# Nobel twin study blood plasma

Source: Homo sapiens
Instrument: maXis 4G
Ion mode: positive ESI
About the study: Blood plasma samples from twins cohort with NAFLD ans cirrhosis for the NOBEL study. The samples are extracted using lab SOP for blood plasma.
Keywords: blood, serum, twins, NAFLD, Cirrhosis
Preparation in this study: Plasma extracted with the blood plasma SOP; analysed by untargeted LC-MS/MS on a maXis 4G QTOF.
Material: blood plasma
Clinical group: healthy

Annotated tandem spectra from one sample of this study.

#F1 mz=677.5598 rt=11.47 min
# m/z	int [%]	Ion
677.5593	20	precursor
675.5446	12
185.0785	4
184.0746	100	C5H15NO4P+
125.0010	5	C2H6O4P+
Result: C37H78N2O6P+; most likely C37H77N2O6P as [M+H]+. No structure assigned. Likely class: Sphingolipids.

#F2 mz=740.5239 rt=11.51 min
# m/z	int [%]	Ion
726.5449	5
724.5297	11
723.5156	14
722.5101	19
583.5167	8
582.5093	5	C35H68NO5+
581.4919	6
364.2541	10
360.2635	5
359.2582	22	C23H35O3+
335.2609	4	C21H35O3+
267.2132	7	C20H27+
266.2882	6
243.2092	6
201.1645	4	C15H21+
188.1522	4
185.0810	9
184.0751	100	C5H15NO4P+
173.0992	5
161.0969	7	C11H13O+
143.0863	4	C11H11+
135.1160	4
131.0845	7
125.0022	8
86.0966	6	C5H12N+
Result: The ion is C41H75NO8P+. Likely class: Glycerophospholipids.

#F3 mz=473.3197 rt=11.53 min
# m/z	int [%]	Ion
473.3194	95	precursor
471.3622	19
418.2710	8
417.2563	59	C25H38O3P+ (loss of C4H8)
362.1968	19
361.1948	100	C21H30O3P+
326.2903	8
306.1372	7
305.1296	52	C17H22O3P+
250.0725	6
249.0675	64	C13H14O3P+
126.0913	6
Result: C29H46O3P+; most likely C29H45O3P as [M+H]+. No structure assigned. Likely class: Benzene and substituted derivatives.
Possible structures for C29H45O3P [M+H]+ (probability): CC(C)(C)c1ccc(OP(C)(=O)Oc2ccc(C(C)(C)C)cc2C(C)(C)C)c(C(C)(C)C)c1 (25%) | bis(2,4-ditert-butylphenyl) methyl phosphite, COP(Oc1ccc(C(C)(C)C)cc1C(C)(C)C)Oc1ccc(C(C)(C)C)cc1C(C)(C)C (14%) | Cc1cc(C(C)(C)C)c(OP(O)Oc2ccc(C(C)(C)C)cc2C(C)(C)C)c(C(C)(C)C)c1 (11%) | something else (50%)

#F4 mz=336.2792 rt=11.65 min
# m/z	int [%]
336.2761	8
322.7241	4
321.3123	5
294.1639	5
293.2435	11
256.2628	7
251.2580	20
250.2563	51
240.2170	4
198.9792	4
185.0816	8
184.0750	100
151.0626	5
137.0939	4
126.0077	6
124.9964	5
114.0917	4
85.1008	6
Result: No annotation.

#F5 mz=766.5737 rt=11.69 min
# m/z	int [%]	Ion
766.5735	23	precursor
185.0778	6
184.0744	100	C5H15NO4P+
125.0007	7	C2H6O4P+
Result: ether phosphatidylcholine; PC O-36:5; C44H80NO7P; [M+H]+.

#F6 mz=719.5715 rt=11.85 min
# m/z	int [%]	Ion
719.5685	20	precursor
185.0777	6
184.0749	100	C5H15NO4P+
125.0004	8	C2H6O4P+
Result: C39H80N2O7P+; most likely C39H79N2O7P as [M+H]+. No structure assigned.

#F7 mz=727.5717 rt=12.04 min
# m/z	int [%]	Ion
727.5722	12	precursor
392.2916	4
335.2594	10	C21H35O3+
184.0744	100	C5H15NO4P+
125.0006	8	C2H6O4P+
Result: C41H80N2O6P+; most likely C41H79N2O6P as [M+H]+. No structure assigned. Likely class: Sphingolipids.

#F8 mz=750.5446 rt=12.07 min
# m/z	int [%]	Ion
750.5372	13
747.6097	6
611.5308	7
609.5241	6
393.2946	7
392.2901	15
361.2730	5	C23H37O3+
360.2607	7
359.2599	26	C23H35O3+
294.3185	6	C20H40N+
267.2096	7	C13H32O3P+
185.0790	7
184.0748	100	C5H15NO4P+
125.0005	7	C2H6O4P+
86.0972	5	C5H12N+
Result: Tentative composition C43H77NO7P+. Likely class: Glycerophospholipids.

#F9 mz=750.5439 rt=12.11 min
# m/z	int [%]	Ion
750.5427	12	precursor
748.5953	6
747.6123	5
609.5272	5	C41H69O3+
392.2924	17	C20H43NO4P+
361.2719	11
360.2645	5
359.2612	25	C23H35O3+
307.3034	5	C21H39O+
201.1682	5
185.0762	6
184.0743	100	C5H15NO4P+
131.0857	6	C10H11+
124.9993	12
Result: The ion is C43H77NO7P+. Likely class: Glycerophospholipids.

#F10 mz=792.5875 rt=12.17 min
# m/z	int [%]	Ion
792.5936	10	precursor
788.6106	5
185.0772	11
184.0746	100	C5H15NO4P+
125.0004	9	C2H6O4P+
Result: ether phosphatidylcholine; PC O-38:6; C46H82NO7P; [M+H]+.

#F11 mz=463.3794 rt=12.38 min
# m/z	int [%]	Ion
463.3834	57	precursor
446.3703	43
445.3704	93	C29H49O3+ (loss of H2O)
421.7009	10
418.3816	30	C28H50O2+•
417.3737	100	C28H49O2+ (loss of CH2O2)
403.3661	11
400.3842	9
399.3640	16	C28H47O+ (loss of CH2O2 + H2O)
391.3233	10	C25H43O3+ (loss of C4H8O)
324.1052	9
279.1956	9	C17H27O3+
246.1913	9
223.2460	9
197.0848	10
184.0763	25
179.0726	42	C10H11O3+
159.1165	13	C12H15+
154.0964	9
153.0923	20	C9H13O2+
139.0779	17
138.0652	9
137.0608	56	C8H9O2+
135.0706	12
133.1047	17
125.0589	11
95.0862	12	C7H11+
85.0387	9
Result: The ion is C29H51O4+.

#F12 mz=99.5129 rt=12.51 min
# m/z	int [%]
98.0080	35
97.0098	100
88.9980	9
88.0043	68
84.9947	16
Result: Not annotated.
